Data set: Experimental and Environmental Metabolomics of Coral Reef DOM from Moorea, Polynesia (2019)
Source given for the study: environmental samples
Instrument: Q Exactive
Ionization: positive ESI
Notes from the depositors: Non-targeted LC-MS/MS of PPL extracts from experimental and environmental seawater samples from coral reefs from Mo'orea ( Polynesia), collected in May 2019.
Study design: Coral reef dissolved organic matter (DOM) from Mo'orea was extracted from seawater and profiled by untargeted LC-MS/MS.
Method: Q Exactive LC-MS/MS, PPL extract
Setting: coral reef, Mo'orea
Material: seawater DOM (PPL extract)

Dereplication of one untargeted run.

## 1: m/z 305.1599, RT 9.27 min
129.0183:100[C5H5O4+ (C9H20O3 lost)] 185.0812:35[C9H13O4+ (C5H12O3 lost)] 227.1433:29 255.1383:26 273.1489:17 199.1483:15 287.1649:14 245.1539:14 209.1328:13 157.0134:13[C6H5O5+ (C8H20O2 lost)] 143.0857:10[C11H11+ (C3H14O7 lost)] 224.1156:10 185.1326:10 147.0806:9[C10H11O+ (C4H14O6 lost)] 121.0649:8[C8H9O+ (C6H16O6 lost)] 139.0027:8 213.1276:7 157.1014:7[C12H13+ (C2H12O7 lost)] 195.1172:7 131.0856:6[C10H11+ (C4H14O7 lost)] 119.0856:6[C9H11+ (C5H14O7 lost)] 145.1013:6[C11H13+ (C3H12O7 lost)] 148.0475:6 105.0700:6[C8H9+] 147.0442:6[C9H7O2+ (C5H18O5 lost)] 237.1277:5 93.0700:5[C7H9+] 242.1263:5
Result: Likely formula C14H24O7 ([M+H]+, ion C14H25O7+).

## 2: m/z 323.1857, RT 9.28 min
273.1487:100[C17H21O3+ (CH6O2 lost)] 255.1382:96[C17H19O2+ (CH8O3 lost)] 227.1432:56[C16H19O+ (C2H8O4 lost)] 199.1482:53[C15H19+ (C3H8O5 lost)] 287.1644:48[C18H23O3+ (2 H2O lost)] 245.1539:45[C16H21O2+ (C2H6O3 lost)] 121.0648:34[C8H9O+] 305.1750:26[C18H25O4+ (H2O lost)] 277.1800:25[C17H25O3+ (CH2O2 lost)] 147.0805:22[C10H11O+ (C8H16O4 lost)] 185.1326:22[C14H17+ (C4H10O5 lost)] 217.1590:17[C15H21O+ (C3H6O4 lost)] 259.1694:17[C17H23O2+ (CH2O2 + H2O lost)] 135.0805:13[C9H11O+ (C9H16O4 lost)] 249.1852:12[C16H25O2+ (C2H2O3 lost)] 209.1327:10[C16H17+ (C2H10O5 lost)] 165.0912:10[C10H13O2+ (C8H14O3 lost)] 115.0754:9[C6H11O2+] 237.1276:8[C17H17O+ (CH10O4 lost)] 93.0700:7[C7H9+] 151.0755:7[C9H11O2+ (C9H16O3 lost)] 95.0856:7[C7H11+] 123.0805:7[C8H11O+] 213.1275:6[C15H17O+ (C3H10O4 lost)] 129.0183:6[C5H5O4+ (C13H22O lost)] 119.0856:6[C9H11+] 107.0856:6[C8H11+] 157.1014:6[C12H13+ (C6H14O5 lost)]
Result: The ion is C18H27O5+.

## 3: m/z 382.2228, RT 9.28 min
273.1487:100[C17H21O3+ (C3H11NO3 lost)] 255.1382:97[C17H19O2+ (C3H13NO4 lost)] 305.1749:29[C18H25O4+ (C2H7NO2 lost)] 209.1326:21[C16H17+ (C4H15NO6 lost)] 213.0911:21 227.1432:21 105.0699:19[C8H9+] 291.1593:15[C17H23O4+ (C3H9NO2 lost)] 211.1482:12 229.1588:10[C16H21O+ (C4H11NO5 lost)] 169.1013:10[C13H13+] 237.1276:10[C17H17O+ (C3H15NO5 lost)] 215.1431:9[C15H19O+ (C5H13NO5 lost)] 199.1482:8[C15H19+ (C5H13NO6 lost)] 245.1538:8[C16H21O2+ (C4H11NO4 lost)] 189.0911:6[C12H13O2+ (C8H19NO4 lost)] 171.1380:6[C10H19O2+] 119.0856:5[C9H11+] 145.1013:5[C11H13+] 135.0805:5[C9H11O+] 199.0754:5[C13H11O2+ (C7H21NO4 lost)] 185.1325:5[C14H17+ (C6H15NO6 lost)] 163.0755:5[C10H11O2+] 183.1169:5[C14H15+ (C6H17NO6 lost)] 177.0912:4[C11H13O2+] 365.1961:4[C20H29O6+ (NH3 lost)]
Result: Likely formula C20H28O6 ([M+NH4]+, ion C20H32NO6+).

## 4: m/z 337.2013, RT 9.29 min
227.1432:100[C16H19O+ (C3H10O4 lost)] 255.1381:89[C17H19O2+ (C2H10O3 lost)] 287.1643:40[C18H23O3+ (CH6O2 lost)] 209.1327:38[C16H17+ (C3H12O5 lost)] 213.1275:37 273.1487:27[C17H21O3+ (C2H8O2 lost)] 245.1539:23[C16H21O2+ (C3H8O3 lost)] 199.1481:22[C15H19+ (C4H10O5 lost)] 131.0856:17[C10H11+] 305.1750:16[C18H25O4+ (CH4O lost)] 185.1325:16[C14H17+ (C5H12O5 lost)] 143.0856:16[C11H11+ (C8H18O5 lost)] 105.0699:15[C8H9+] 237.1276:15[C17H17O+ (C2H12O4 lost)] 171.0806:14[C12H11O+ (C7H18O4 lost)] 157.1013:14[C12H13+ (C7H16O5 lost)] 195.1170:13 183.1169:12[C14H15+ (C5H14O5 lost)] 145.1013:11[C11H13+ (C8H16O5 lost)] 109.0649:10[C7H9O+] 169.1012:10[C13H13+ (C6H16O5 lost)] 119.0856:9[C9H11+] 121.0649:9[C8H9O+] 93.0699:8[C7H9+] 185.0964:8[C13H13O+ (C6H16O4 lost)] 337.2001:8[C19H29O5+ precursor] 167.0856:8[C13H11+ (C6H18O5 lost)] 231.1381:8[C15H19O2+ (C4H10O3 lost)]
Result: The ion is C19H29O5+.

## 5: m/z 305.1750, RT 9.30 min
227.1432:100[C16H19O+ (C2H6O3 lost)] 255.1382:67[C17H19O2+ (CH6O2 lost)] 209.1326:59[C16H17+ (C2H8O4 lost)] 129.0183:57[C5H5O4+ (C13H20 lost)] 143.0856:49[C11H11+ (C7H14O4 lost)] 273.1487:34[C17H21O3+ (CH4O lost)] 195.1170:34[C15H15+ (C3H10O4 lost)] 185.1325:29[C14H17+ (C4H8O4 lost)] 199.1482:28[C15H19+ (C3H6O4 lost)] 147.0805:27[C10H11O+ (C8H14O3 lost)] 131.0856:27[C10H11+ (C8H14O4 lost)] 287.1645:25[C18H23O3+ (H2O lost)] 213.1275:25[C15H17O+ (C3H8O3 lost)] 105.0700:23[C8H9+] 245.1539:23[C16H21O2+ (C2H4O2 lost)] 157.1013:22[C12H13+ (C6H12O4 lost)] 237.1276:20[C17H17O+ (CH8O3 lost)] 185.0807:19[C9H13O4+ (C9H12 lost)] 119.0856:19[C9H11+ (C9H14O4 lost)] 183.1170:18[C14H15+ (C4H10O4 lost)] 305.1752:17[C18H25O4+ precursor] 145.1013:16[C11H13+ (C7H12O4 lost)] 185.0964:16[C13H13O+ (C5H12O3 lost)] 115.0754:15[C6H11O2+ (C12H14O2 lost)] 159.0806:14[C11H11O+ (C7H14O3 lost)] 161.0962:13[C11H13O+ (C7H12O3 lost)] 171.0806:13[C12H11O+ (C6H14O3 lost)] 181.1012:12
Result: The ion is C18H25O4+.

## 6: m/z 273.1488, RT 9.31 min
273.1492:100[C17H21O3+ precursor] 255.1383:61[C17H19O2+ (H2O lost)] 199.1483:50[C15H19+ (C2H2O3 lost)] 227.1435:40[C16H19O+ (CH2O2 lost)] 105.0700:23[C8H9+ (C9H12O3 lost)] 209.1328:21[C16H17+ (CH2O2 + H2O lost)] 213.1277:18[C15H17O+ (C2H4O2 lost)] 157.1015:16[C12H13+ (C5H8O3 lost)] 121.0649:14[C8H9O+ (C9H12O2 lost)] 213.1635:13 143.0856:13[C11H11+ (C6H10O3 lost)] 145.1013:12[C11H13+ (C6H8O3 lost)] 213.0918:12[C14H13O2+ (C3H8O lost)] 245.1539:12[C16H21O2+ (CO lost)] 171.1170:11[C13H15+ (C4H6O3 lost)] 185.1326:11[C14H17+ (C3H4O3 lost)] 89.0598:11 147.0806:11[C10H11O+ (C7H10O2 lost)] 197.1328:11[C15H17+ (C2H4O3 lost)] 237.1277:10[C17H17O+ (2 H2O lost)] 131.0857:10[C10H11+ (C7H10O3 lost)] 119.0856:10[C9H11+ (C8H10O3 lost)] 185.0966:9[C13H13O+ (C4H8O2 lost)] 195.1171:9[C15H15+ (C2H6O3 lost)] 135.0806:9[C9H11O+ (C8H10O2 lost)] 169.1014:9[C13H13+ (C4H8O3 lost)] 95.0856:8[C7H11+ (C10H10O3 lost)] 81.0701:8[C6H9+ (C11H12O3 lost)]
Result: The ion is C17H21O3+. May be an in-source fragment of 2.

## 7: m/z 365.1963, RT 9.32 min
255.1383:100[C17H19O2+ (C3H10O4 lost)] 273.1488:76[C17H21O3+ (C3H8O3 lost)] 105.0700:30[C8H9+] 209.1328:30 227.1434:26[C16H19O+ (C4H10O5 lost)] 213.0913:26 169.1014:15[C13H13+ (C7H16O6 lost)] 211.1483:14[C16H19+ (C4H10O6 lost)] 237.1278:12[C17H17O+ (C3H12O5 lost)] 199.1482:12[C15H19+ (C5H10O6 lost)] 229.1589:11[C16H21O+ (C4H8O5 lost)] 215.1433:11[C15H19O+ (C5H10O5 lost)] 291.1593:11[C17H23O4+ (C3H6O2 lost)] 119.0856:10[C9H11+] 145.1014:10[C11H13+] 245.1540:10[C16H21O2+ (C4H8O4 lost)] 157.1014:9[C12H13+] 189.0912:9[C12H13O2+ (C8H16O4 lost)] 135.0805:8[C9H11O+] 173.0963:8[C12H13O+ (C8H16O5 lost)] 183.1171:8[C14H15+ (C6H14O6 lost)] 131.0857:8[C10H11+] 185.1326:8[C14H17+ (C6H12O6 lost)] 81.0701:8[C6H9+] 95.0856:7[C7H11+] 161.0963:7[C11H13O+] 155.0857:7[C12H11+] 107.0856:7[C8H11+]
Result: Likely formula C20H28O6 ([M+H]+, ion C20H29O6+).

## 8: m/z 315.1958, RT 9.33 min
315.1960:100[C20H27O3+ precursor] 297.1855:76[C20H25O2+ (H2O lost)] 254.2481:67 241.0973:65 157.1014:50[C12H13+ (C8H14O3 lost)] 109.1013:44[C8H13+] 145.1014:44[C11H13+ (C9H14O3 lost)] 95.0857:40[C7H11+] 269.1903:34[C19H25O+ (CH2O2 lost)] 107.0856:33[C8H11+] 81.0701:31[C6H9+] 161.0963:31[C11H13O+ (C9H14O2 lost)] 133.1013:30[C10H13+ (C10H14O3 lost)] 283.1079:28 143.0856:28[C11H11+ (C9H16O3 lost)] 131.0856:28[C10H11+ (C10H16O3 lost)] 105.0700:27[C8H9+] 159.1171:27[C12H15+ (C8H12O3 lost)] 171.1170:27[C13H15+ (C7H12O3 lost)] 197.1328:26[C15H17+ (C5H10O3 lost)] 185.1326:25[C14H17+ (C6H10O3 lost)] 119.0857:25[C9H11+ (C11H16O3 lost)] 279.1747:24[C20H23O+ (2 H2O lost)] 195.1171:24[C15H15+ (C5H12O3 lost)] 183.1171:24[C14H15+ (C6H12O3 lost)] 93.0700:23[C7H9+] 121.1012:23[C9H13+ (C11H14O3 lost)] 241.1234:22[C16H17O2+ (C4H10O lost)]
Result: The ion is C20H27O3+.
